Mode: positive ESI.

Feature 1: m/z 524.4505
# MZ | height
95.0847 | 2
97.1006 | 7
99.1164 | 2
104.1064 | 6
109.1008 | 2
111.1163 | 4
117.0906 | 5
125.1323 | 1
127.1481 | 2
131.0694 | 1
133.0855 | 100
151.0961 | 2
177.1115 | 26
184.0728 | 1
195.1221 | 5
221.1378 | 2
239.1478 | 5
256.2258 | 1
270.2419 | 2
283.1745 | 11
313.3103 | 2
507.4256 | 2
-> Ion C28H62NO7+, likely [M+NH4]+ of C28H58O7; structure open. Likely class: Organooxygen compounds. Confidence 0.98. RT = 11.2 min.
Fragment ions: m/z 283.1745 C12H27O7+ | m/z 239.1478 C10H23O6+ | m/z 195.1221 C8H19O5+ | m/z 117.0906 C6H13O2+ | m/z 111.1163 C8H15+ | m/z 97.1006 C7H13+
Ranked candidates for C28H58O7 [M+NH4]+: CCCCCCCCCCCCCCCCOCCOCCOCCOCCOCCOCCO 0.47 | other 0.53

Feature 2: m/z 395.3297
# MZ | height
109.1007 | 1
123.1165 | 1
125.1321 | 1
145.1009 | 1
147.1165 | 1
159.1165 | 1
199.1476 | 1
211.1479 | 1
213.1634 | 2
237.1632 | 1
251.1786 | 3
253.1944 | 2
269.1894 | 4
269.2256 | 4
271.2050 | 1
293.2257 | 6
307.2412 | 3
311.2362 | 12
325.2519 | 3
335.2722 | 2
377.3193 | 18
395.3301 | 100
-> Composition C28H43O+; not identified further. Likely class: Steroids and steroid derivatives. Confidence 1.00. RT = 12.0 min.
Fragment ions: m/z 395.3301 precursor | m/z 377.3193 C28H41+ (loss of H2O) | m/z 335.2722 C25H35+ (loss of C3H8O) | m/z 325.2519 C23H33O+ (loss of C5H10) | m/z 311.2362 C22H31O+ (loss of C6H12) | m/z 307.2412 C23H31+ (loss of C5H12O) | m/z 293.2257 C22H29+ | m/z 271.2050 C19H27O+ | m/z 269.2256 C20H29+ | m/z 269.1894 C19H25O+ | m/z 253.1944 C19H25+ | m/z 251.1786 C19H23+ | m/z 237.1632 C18H21+ | m/z 213.1634 C16H21+ | m/z 211.1479 C16H19+ | m/z 199.1476 C15H19+ | m/z 159.1165 C12H15+ | m/z 147.1165 C11H15+ | m/z 145.1009 C11H13+ | m/z 125.1321 C9H17+ | m/z 123.1165 C9H15+ | m/z 109.1007 C8H13+

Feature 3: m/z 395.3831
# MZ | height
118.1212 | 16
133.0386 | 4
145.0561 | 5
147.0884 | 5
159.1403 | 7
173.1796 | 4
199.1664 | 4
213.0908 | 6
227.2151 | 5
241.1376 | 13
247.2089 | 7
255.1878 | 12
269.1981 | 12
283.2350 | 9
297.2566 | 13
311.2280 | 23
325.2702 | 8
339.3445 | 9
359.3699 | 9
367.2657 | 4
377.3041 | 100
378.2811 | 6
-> Unassigned. RT = 12.4 min

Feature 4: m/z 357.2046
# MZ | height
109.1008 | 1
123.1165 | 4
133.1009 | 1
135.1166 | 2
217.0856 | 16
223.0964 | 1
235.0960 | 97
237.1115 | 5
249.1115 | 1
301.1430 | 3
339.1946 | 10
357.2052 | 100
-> Composition C22H29O4+; not identified further. May be an in-source fragment. Confidence 1.00. RT = 12.7 min.
Fragment ions: m/z 357.2052 precursor | m/z 339.1946 C22H27O3+ (loss of H2O) | m/z 237.1115 C13H17O4+ | m/z 235.0960 C13H15O4+ | m/z 217.0856 C13H13O3+

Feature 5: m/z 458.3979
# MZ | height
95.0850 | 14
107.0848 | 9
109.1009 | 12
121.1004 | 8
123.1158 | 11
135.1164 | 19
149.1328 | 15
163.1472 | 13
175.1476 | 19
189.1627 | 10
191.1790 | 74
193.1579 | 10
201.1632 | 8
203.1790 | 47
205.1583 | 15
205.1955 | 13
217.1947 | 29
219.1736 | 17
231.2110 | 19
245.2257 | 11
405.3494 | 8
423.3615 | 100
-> Ion C30H52NO2+, likely [M+NH4]+ of C30H48O2; structure open. Likely class: Prenol lipids. Confidence 0.97. RT = 13.8 min.
Fragment ions: m/z 423.3615 C30H47O+ (loss of H2O + NH3) | m/z 405.3494 C30H45+ (loss of 2 H2O + NH3) | m/z 245.2257 C18H29+ | m/z 219.1736 C15H23O+ | m/z 217.1947 C16H25+ | m/z 205.1583 C14H21O+ | m/z 203.1790 C15H23+ | m/z 201.1632 C15H21+ | m/z 193.1579 C13H21O+ | m/z 191.1790 C14H23+ | m/z 189.1627 C14H21+ | m/z 175.1476 C13H19+ | m/z 163.1472 C12H19+ | m/z 149.1328 C11H17+ | m/z 135.1164 C10H15+ | m/z 123.1158 C9H15+ | m/z 121.1004 C9H13+ | m/z 109.1009 C8H13+ | m/z 107.0848 C8H11+ | m/z 95.0850 C7H11+

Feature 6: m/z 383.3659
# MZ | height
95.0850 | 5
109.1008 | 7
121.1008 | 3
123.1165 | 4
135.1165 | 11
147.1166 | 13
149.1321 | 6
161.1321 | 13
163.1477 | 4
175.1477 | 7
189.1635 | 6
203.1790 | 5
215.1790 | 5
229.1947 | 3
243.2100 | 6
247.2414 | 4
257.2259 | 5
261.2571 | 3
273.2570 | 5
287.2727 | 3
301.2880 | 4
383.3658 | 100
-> Composition C28H47+; not identified further. Likely class: Steroids and steroid derivatives. Confidence 1.00. RT = 14.9 min.
Fragment ions: m/z 383.3658 precursor | m/z 301.2880 C22H37+ (loss of C6H10) | m/z 287.2727 C21H35+ (loss of C7H12) | m/z 273.2570 C20H33+ | m/z 261.2571 C19H33+ | m/z 257.2259 C19H29+ | m/z 247.2414 C18H31+ | m/z 243.2100 C18H27+ | m/z 229.1947 C17H25+ | m/z 215.1790 C16H23+ | m/z 203.1790 C15H23+ | m/z 189.1635 C14H21+ | m/z 175.1477 C13H19+ | m/z 163.1477 C12H19+ | m/z 161.1321 C12H17+ | m/z 149.1321 C11H17+ | m/z 147.1166 C11H15+ | m/z 135.1165 C10H15+ | m/z 123.1165 C9H15+ | m/z 121.1008 C9H13+ | m/z 109.1008 C8H13+ | m/z 95.0850 C7H11+

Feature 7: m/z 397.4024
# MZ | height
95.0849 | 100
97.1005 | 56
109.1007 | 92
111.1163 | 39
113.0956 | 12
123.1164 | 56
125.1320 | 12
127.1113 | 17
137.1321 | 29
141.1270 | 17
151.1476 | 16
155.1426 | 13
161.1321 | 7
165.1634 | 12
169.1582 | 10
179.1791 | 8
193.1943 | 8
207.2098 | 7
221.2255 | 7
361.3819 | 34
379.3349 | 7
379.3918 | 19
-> Ion C26H53O2+, likely [M+H]+ of C26H52O2; structure open. Likely class: Fatty Acyls. Confidence 0.78. RT = 15.5 min.
Fragment ions: m/z 379.3918 C26H51O+ (loss of H2O) | m/z 361.3819 C26H49+ (loss of 2 H2O) | m/z 207.2098 C15H27+ | m/z 193.1943 C14H25+ | m/z 179.1791 C13H23+ | m/z 169.1582 C11H21O+ | m/z 165.1634 C12H21+ | m/z 155.1426 C10H19O+ | m/z 151.1476 C11H19+ | m/z 141.1270 C9H17O+ | m/z 137.1321 C10H17+ | m/z 127.1113 C8H15O+ | m/z 125.1320 C9H17+ | m/z 123.1164 C9H15+ | m/z 113.0956 C7H13O+ | m/z 111.1163 C8H15+ | m/z 109.1007 C8H13+ | m/z 97.1005 C7H13+ | m/z 95.0849 C7H11+

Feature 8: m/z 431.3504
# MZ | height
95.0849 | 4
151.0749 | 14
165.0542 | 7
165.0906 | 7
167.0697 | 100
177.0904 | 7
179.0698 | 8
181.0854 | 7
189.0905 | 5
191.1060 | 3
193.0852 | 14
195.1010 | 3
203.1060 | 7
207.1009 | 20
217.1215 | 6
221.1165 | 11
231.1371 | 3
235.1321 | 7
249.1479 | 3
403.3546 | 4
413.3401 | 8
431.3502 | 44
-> Composition C28H47O3+; not identified further. Confidence 0.99. RT = 16.4 min.
Fragment ions: m/z 431.3502 precursor | m/z 413.3401 C28H45O2+ (loss of H2O) | m/z 403.3546 C27H47O2+ (loss of CO) | m/z 235.1321 C14H19O3+ | m/z 221.1165 C13H17O3+ | m/z 217.1215 C14H17O2+ | m/z 207.1009 C12H15O3+ | m/z 203.1060 C13H15O2+ | m/z 193.0852 C11H13O3+ | m/z 189.0905 C12H13O2+ | m/z 181.0854 C10H13O3+ | m/z 179.0698 C10H11O3+ | m/z 177.0904 C11H13O2+ | m/z 167.0697 C9H11O3+ | m/z 165.0906 C10H13O2+ | m/z 165.0542 C9H9O3+ | m/z 151.0749 C9H11O2+

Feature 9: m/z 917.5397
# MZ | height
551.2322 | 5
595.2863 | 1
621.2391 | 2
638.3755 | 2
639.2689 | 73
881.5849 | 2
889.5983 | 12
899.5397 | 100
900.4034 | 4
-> No annotation. RT = 17.5 min

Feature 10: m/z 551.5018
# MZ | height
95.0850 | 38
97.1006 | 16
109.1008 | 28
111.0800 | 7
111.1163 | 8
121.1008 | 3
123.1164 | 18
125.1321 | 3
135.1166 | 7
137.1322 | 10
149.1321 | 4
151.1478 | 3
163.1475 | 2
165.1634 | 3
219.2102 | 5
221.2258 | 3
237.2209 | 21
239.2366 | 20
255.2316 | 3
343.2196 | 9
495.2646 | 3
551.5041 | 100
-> Composition C35H67O4+; not identified further. Likely class: Glycerolipids. Confidence 1.00. RT = 17.6 min.
Fragment ions: m/z 551.5041 precursor | m/z 255.2316 C16H31O2+ | m/z 239.2366 C16H31O+ | m/z 237.2209 C16H29O+ | m/z 221.2258 C16H29+ | m/z 219.2102 C16H27+ | m/z 165.1634 C12H21+ | m/z 163.1475 C12H19+ | m/z 151.1478 C11H19+ | m/z 149.1321 C11H17+ | m/z 137.1322 C10H17+ | m/z 135.1166 C10H15+ | m/z 125.1321 C9H17+ | m/z 123.1164 C9H15+ | m/z 121.1008 C9H13+ | m/z 111.1163 C8H15+ | m/z 111.0800 C7H11O+ | m/z 109.1008 C8H13+ | m/z 97.1006 C7H13+ | m/z 95.0850 C7H11+

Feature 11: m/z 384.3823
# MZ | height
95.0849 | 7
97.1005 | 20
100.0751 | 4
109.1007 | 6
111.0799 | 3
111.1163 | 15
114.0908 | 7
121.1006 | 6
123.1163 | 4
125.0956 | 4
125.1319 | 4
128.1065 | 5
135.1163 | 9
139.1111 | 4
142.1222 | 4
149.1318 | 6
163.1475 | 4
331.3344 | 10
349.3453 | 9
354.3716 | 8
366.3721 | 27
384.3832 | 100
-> Composition C24H50NO2+; not identified further. Confidence 0.99. RT = 18.1 min.
Fragment ions: m/z 384.3832 precursor | m/z 366.3721 C24H48NO+ (loss of H2O) | m/z 354.3716 C23H48NO+ (loss of CH2O) | m/z 349.3453 C24H45O+ (loss of H2O + NH3) | m/z 331.3344 C24H43+ (loss of 2 H2O + NH3) | m/z 163.1475 C12H19+ | m/z 149.1318 C11H17+ | m/z 142.1222 C8H16NO+ | m/z 139.1111 C9H15O+ | m/z 135.1163 C10H15+ | m/z 128.1065 C7H14NO+ | m/z 125.1319 C9H17+ | m/z 125.0956 C8H13O+ | m/z 123.1163 C9H15+ | m/z 121.1006 C9H13+ | m/z 114.0908 C6H12NO+ | m/z 111.1163 C8H15+ | m/z 111.0799 C7H11O+ | m/z 109.1007 C8H13+ | m/z 100.0751 C5H10NO+ | m/z 97.1005 C7H13+ | m/z 95.0849 C7H11+

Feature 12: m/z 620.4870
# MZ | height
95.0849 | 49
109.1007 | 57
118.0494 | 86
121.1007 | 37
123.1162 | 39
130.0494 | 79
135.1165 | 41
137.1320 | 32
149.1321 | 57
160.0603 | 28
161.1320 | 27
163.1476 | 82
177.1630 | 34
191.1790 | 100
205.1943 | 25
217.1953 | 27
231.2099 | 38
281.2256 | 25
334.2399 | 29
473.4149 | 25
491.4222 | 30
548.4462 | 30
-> Ion C37H66NO6+, likely [M+H]+ of C37H65NO6; structure open. Confidence 0.98. RT = 18.3 min.
Fragment ions: m/z 548.4462 C37H58NO2+ (loss of H8O4) | m/z 491.4222 C35H55O+ | m/z 281.2256 C21H29+ | m/z 231.2099 C17H27+ | m/z 205.1943 C15H25+ | m/z 191.1790 C14H23+ | m/z 177.1630 C13H21+ | m/z 163.1476 C12H19+ | m/z 161.1320 C12H17+ | m/z 160.0603 C6H10NO4+ | m/z 149.1321 C11H17+ | m/z 137.1320 C10H17+ | m/z 135.1165 C10H15+ | m/z 130.0494 C5H8NO3+ | m/z 123.1162 C9H15+ | m/z 121.1007 C9H13+ | m/z 118.0494 C4H8NO3+ | m/z 109.1007 C8H13+ | m/z 95.0849 C7H11+

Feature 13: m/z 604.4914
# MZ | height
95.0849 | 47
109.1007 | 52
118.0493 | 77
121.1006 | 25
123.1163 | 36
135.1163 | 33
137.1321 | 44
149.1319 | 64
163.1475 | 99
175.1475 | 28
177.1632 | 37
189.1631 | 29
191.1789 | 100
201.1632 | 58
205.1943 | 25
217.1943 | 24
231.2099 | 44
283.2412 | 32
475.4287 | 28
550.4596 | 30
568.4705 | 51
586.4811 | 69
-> Ion C37H66NO5+, likely [M+H]+ of C37H65NO5; structure open. Likely class: Prenol lipids. Confidence 0.97. RT = 20.0 min.
Fragment ions: m/z 586.4811 C37H64NO4+ (loss of H2O) | m/z 568.4705 C37H62NO3+ (loss of 2 H2O) | m/z 550.4596 C37H60NO2+ (loss of 3 H2O) | m/z 475.4287 C35H55+ | m/z 283.2412 C21H31+ | m/z 231.2099 C17H27+ | m/z 217.1943 C16H25+ | m/z 205.1943 C15H25+ | m/z 201.1632 C15H21+ | m/z 191.1789 C14H23+ | m/z 189.1631 C14H21+ | m/z 177.1632 C13H21+ | m/z 175.1475 C13H19+ | m/z 163.1475 C12H19+ | m/z 149.1319 C11H17+ | m/z 137.1321 C10H17+ | m/z 135.1163 C10H15+ | m/z 123.1163 C9H15+ | m/z 121.1006 C9H13+ | m/z 118.0493 C4H8NO3+ | m/z 109.1007 C8H13+ | m/z 95.0849 C7H11+

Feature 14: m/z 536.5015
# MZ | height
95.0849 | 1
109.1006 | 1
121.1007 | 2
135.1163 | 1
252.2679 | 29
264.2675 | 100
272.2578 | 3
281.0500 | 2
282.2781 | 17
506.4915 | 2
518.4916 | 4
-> Cer 18:1;O2/16:1, C34H65NO3, [M+H]+; ceramide by its class-specific fragments. RT = 20.4 min.
Fragment ions: m/z 518.4916 C34H64NO2+ (loss of H2O) | m/z 282.2781 C18H36NO+ | m/z 264.2675 C18H34N+ | m/z 252.2679 C17H34N+

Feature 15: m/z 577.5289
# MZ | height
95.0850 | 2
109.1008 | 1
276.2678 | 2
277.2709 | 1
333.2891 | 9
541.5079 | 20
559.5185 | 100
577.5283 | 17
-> Ion formula probably C36H69N2O3+. Confidence 0.56. RT = 20.6 min.
Fragment ions: m/z 577.5283 precursor | m/z 559.5185 C36H67N2O2+ (loss of H2O) | m/z 541.5079 C36H65N2O+ (loss of 2 H2O) | m/z 333.2891 C21H37N2O+
Ranked candidates for C36H68N2O3 [M+H]+: 2,3-bis(2-hydroxypentadecylamino)phenol, CCCCCCCCCCCCCC(O)CNc1cccc(O)c1NCC(O)CCCCCCCCCCCCC 0.21 | other 0.79

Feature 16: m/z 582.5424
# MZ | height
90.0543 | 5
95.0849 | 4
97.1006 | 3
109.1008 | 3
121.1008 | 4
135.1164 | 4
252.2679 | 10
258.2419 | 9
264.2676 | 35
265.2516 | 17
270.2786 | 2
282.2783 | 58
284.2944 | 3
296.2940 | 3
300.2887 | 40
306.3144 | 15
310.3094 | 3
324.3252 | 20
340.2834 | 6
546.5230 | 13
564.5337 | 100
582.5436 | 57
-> Composition C36H72NO4+; not identified further. Likely class: Sphingolipids. Confidence 1.00. RT = 21.4 min.
Fragment ions: m/z 582.5436 precursor | m/z 564.5337 C36H70NO3+ (loss of H2O) | m/z 546.5230 C36H68NO2+ (loss of 2 H2O) | m/z 340.2834 C20H38NO3+ | m/z 324.3252 C21H42NO+ | m/z 306.3144 C21H40N+ | m/z 300.2887 C18H38NO2+ | m/z 282.2783 C18H36NO+ | m/z 265.2516 C18H33O+ | m/z 264.2676 C18H34N+ | m/z 258.2419 C15H32NO2+ | m/z 252.2679 C17H34N+ | m/z 121.1008 C9H13+ | m/z 95.0849 C7H11+ | m/z 90.0543 C3H8NO2+

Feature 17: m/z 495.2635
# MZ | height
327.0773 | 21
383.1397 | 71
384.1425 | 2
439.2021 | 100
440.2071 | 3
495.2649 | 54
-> Composition C30H40O4P+; not identified further. Likely class: Organic phosphoric acids and derivatives. May be an in-source fragment. Confidence 1.00. RT = 21.6 min.
Fragment ions: m/z 495.2649 precursor | m/z 439.2021 C26H32O4P+ (loss of C4H8) | m/z 383.1397 C22H24O4P+ | m/z 327.0773 C18H16O4P+

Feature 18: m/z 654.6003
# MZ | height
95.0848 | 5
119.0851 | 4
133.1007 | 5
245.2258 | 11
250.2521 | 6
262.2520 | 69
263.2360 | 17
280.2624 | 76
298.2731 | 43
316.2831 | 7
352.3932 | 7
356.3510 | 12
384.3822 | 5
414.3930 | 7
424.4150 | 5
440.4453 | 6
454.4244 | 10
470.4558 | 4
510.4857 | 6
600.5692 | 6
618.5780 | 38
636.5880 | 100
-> Composition C40H80NO5+; not identified further. Likely class: Sphingolipids. Confidence 1.00. RT = 22.7 min.
Fragment ions: m/z 636.5880 C40H78NO4+ (loss of H2O) | m/z 618.5780 C40H76NO3+ (loss of 2 H2O) | m/z 600.5692 C40H74NO2+ (loss of 3 H2O) | m/z 510.4857 C32H64NO3+ | m/z 470.4558 C29H60NO3+ | m/z 454.4244 C28H56NO3+ | m/z 440.4453 C28H58NO2+ | m/z 424.4150 C27H54NO2+ | m/z 414.3930 C25H52NO3+ | m/z 384.3822 C24H50NO2+ | m/z 356.3510 C22H46NO2+ | m/z 352.3932 C24H50N+ | m/z 316.2831 C18H38NO3+ | m/z 298.2731 C18H36NO2+ | m/z 280.2624 C18H34NO+ | m/z 263.2360 C18H31O+ | m/z 262.2520 C18H32N+ | m/z 250.2521 C17H32N+ | m/z 245.2258 C18H29+ | m/z 133.1007 C10H13+ | m/z 119.0851 C9H11+ | m/z 95.0848 C7H11+

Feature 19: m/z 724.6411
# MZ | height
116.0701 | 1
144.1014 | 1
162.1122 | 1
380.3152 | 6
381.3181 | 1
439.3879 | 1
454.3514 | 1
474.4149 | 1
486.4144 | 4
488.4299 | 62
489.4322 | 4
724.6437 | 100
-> Precursor ion composition C44H86NO6+; no structure assigned. RT = 22.7 min.
Fragment ions: m/z 724.6437 precursor | m/z 488.4299 C28H58NO5+ | m/z 486.4144 C28H56NO5+ | m/z 380.3152 C23H42NO3+

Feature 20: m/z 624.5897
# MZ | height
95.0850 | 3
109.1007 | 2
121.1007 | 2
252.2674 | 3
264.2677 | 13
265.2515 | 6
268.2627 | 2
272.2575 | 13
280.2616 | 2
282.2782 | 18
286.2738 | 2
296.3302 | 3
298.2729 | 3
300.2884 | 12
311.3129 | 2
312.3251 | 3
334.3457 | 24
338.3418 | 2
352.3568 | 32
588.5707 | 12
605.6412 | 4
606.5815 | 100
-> Composition C39H78NO4+; not identified further. Confidence 1.00. RT = 23.3 min.
Fragment ions: m/z 606.5815 C39H76NO3+ (loss of H2O) | m/z 588.5707 C39H74NO2+ (loss of 2 H2O) | m/z 352.3568 C23H46NO+ | m/z 334.3457 C23H44N+ | m/z 300.2884 C18H38NO2+ | m/z 282.2782 C18H36NO+ | m/z 272.2575 C16H34NO2+ | m/z 265.2515 C18H33O+ | m/z 264.2677 C18H34N+

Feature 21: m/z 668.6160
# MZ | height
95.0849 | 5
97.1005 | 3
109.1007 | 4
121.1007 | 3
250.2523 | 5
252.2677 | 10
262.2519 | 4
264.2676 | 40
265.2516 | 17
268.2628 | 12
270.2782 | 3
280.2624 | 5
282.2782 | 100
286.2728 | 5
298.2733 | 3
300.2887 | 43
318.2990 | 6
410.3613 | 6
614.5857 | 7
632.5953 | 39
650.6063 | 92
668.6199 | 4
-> Lipid Cer 41:1;O4 (C41H81NO5, [M+H]+); chains and positions are not fixed. Confidence 0.98. RT = 23.3 min.
Fragment ions: m/z 668.6199 precursor | m/z 650.6063 C41H80NO4+ (loss of H2O) | m/z 632.5953 C41H78NO3+ (loss of 2 H2O) | m/z 614.5857 C41H76NO2+ (loss of 3 H2O) | m/z 410.3613 C25H48NO3+ | m/z 318.2990 C18H40NO3+ | m/z 300.2887 C18H38NO2+ | m/z 286.2728 C17H36NO2+ | m/z 282.2782 C18H36NO+ | m/z 280.2624 C18H34NO+ | m/z 268.2628 C17H34NO+ | m/z 265.2516 C18H33O+ | m/z 264.2676 C18H34N+ | m/z 262.2519 C18H32N+ | m/z 252.2677 C17H34N+ | m/z 250.2523 C17H32N+ | m/z 109.1007 C8H13+ | m/z 95.0849 C7H11+

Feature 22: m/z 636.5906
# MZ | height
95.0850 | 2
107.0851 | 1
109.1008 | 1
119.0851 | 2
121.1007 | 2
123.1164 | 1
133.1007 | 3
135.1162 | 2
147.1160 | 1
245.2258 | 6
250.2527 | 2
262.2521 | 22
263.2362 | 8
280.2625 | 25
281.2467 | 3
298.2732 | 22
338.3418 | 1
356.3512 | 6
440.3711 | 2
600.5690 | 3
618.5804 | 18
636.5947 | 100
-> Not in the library, but it fragments like Cer 40:2;O2 offset by +15.9949 = +O. That gives C40H77NO4 ([M+H]+). Most simply an extra oxygen (hydroxylated or oxidized form), position undetermined. The scaffold is a hypothesis. RT = 23.4 min.
Fragment ions: m/z 636.5947 precursor | m/z 618.5804 C40H76NO3+ (loss of H2O) | m/z 600.5690 C40H74NO2+ (loss of 2 H2O) | m/z 356.3512 C22H46NO2+ | m/z 298.2732 C18H36NO2+ | m/z 280.2625 C18H34NO+ | m/z 263.2362 C18H31O+ | m/z 262.2521 C18H32N+ | m/z 250.2527 C17H32N+ | m/z 245.2258 C18H29+ | m/z 147.1160 C11H15+ | m/z 135.1162 C10H15+ | m/z 133.1007 C10H13+ | m/z 123.1164 C9H15+ | m/z 121.1007 C9H13+ | m/z 119.0851 C9H11+ | m/z 109.1008 C8H13+ | m/z 107.0851 C8H11+ | m/z 95.0850 C7H11+

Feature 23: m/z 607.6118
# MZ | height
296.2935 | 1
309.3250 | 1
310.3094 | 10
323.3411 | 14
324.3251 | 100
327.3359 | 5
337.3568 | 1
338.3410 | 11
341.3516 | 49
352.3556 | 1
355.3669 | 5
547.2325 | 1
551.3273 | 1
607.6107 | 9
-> Ion C39H79N2O2+, likely [M+H]+ of C39H78N2O2; structure open. Likely class: Fatty Acyls. Confidence 0.98. RT = 24.2 min.
Fragment ions: m/z 607.6107 precursor | m/z 355.3669 C22H47N2O+ | m/z 341.3516 C21H45N2O+ | m/z 338.3410 C22H44NO+ | m/z 327.3359 C20H43N2O+ | m/z 324.3251 C21H42NO+ | m/z 323.3411 C21H43N2+ | m/z 310.3094 C20H40NO+
Ranked candidates for C39H78N2O2 [M+H]+: N-[3-(octadecanoylamino)propyl]octadecanamide, CCCCCCCCCCCCCCCCCC(=O)NCCCNC(=O)CCCCCCCCCCCCCCCCC 0.13 | other 0.87

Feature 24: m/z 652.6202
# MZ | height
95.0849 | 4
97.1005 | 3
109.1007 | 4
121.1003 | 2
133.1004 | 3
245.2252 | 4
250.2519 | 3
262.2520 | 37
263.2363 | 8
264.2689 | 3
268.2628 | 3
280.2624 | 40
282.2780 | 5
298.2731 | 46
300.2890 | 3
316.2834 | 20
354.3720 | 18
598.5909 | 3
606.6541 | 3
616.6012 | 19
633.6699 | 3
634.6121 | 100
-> Composition C41H82NO4+; not identified further. Likely class: Sphingolipids. Confidence 1.00. RT = 24.3 min.
Fragment ions: m/z 634.6121 C41H80NO3+ (loss of H2O) | m/z 616.6012 C41H78NO2+ (loss of 2 H2O) | m/z 354.3720 C23H48NO+ | m/z 316.2834 C18H38NO3+ | m/z 298.2731 C18H36NO2+ | m/z 282.2780 C18H36NO+ | m/z 280.2624 C18H34NO+ | m/z 263.2363 C18H31O+ | m/z 262.2520 C18H32N+ | m/z 245.2252 C18H29+ | m/z 95.0849 C7H11+

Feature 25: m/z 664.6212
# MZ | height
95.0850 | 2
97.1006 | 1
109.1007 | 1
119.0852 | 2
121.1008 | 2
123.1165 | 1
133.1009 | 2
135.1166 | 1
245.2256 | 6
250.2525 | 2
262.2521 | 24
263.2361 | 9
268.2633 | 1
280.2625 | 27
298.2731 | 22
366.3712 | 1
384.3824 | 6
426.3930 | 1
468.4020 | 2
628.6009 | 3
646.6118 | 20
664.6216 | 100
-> Composition C42H82NO4+; not identified further. Likely class: Fatty Acyls. Confidence 1.00. RT = 24.3 min.
Fragment ions: m/z 664.6216 precursor | m/z 646.6118 C42H80NO3+ (loss of H2O) | m/z 628.6009 C42H78NO2+ (loss of 2 H2O) | m/z 468.4020 C28H54NO4+ | m/z 426.3930 C26H52NO3+ | m/z 384.3824 C24H50NO2+ | m/z 366.3712 C24H48NO+ | m/z 298.2731 C18H36NO2+ | m/z 280.2625 C18H34NO+ | m/z 268.2633 C17H34NO+ | m/z 263.2361 C18H31O+ | m/z 262.2521 C18H32N+ | m/z 250.2525 C17H32N+ | m/z 245.2256 C18H29+ | m/z 135.1166 C10H15+ | m/z 133.1009 C10H13+ | m/z 123.1165 C9H15+ | m/z 121.1008 C9H13+ | m/z 119.0852 C9H11+ | m/z 109.1007 C8H13+ | m/z 97.1006 C7H13+ | m/z 95.0850 C7H11+

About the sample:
Source given for the study: soil microbial community
Mass spectrometer: LTQ Orbitrap Velos Pro
Study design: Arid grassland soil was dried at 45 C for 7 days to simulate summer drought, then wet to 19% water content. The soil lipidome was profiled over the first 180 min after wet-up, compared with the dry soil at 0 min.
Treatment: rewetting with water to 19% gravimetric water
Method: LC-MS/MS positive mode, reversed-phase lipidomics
Material: arid grassland soil
Time: 30 min after wet-up
Project: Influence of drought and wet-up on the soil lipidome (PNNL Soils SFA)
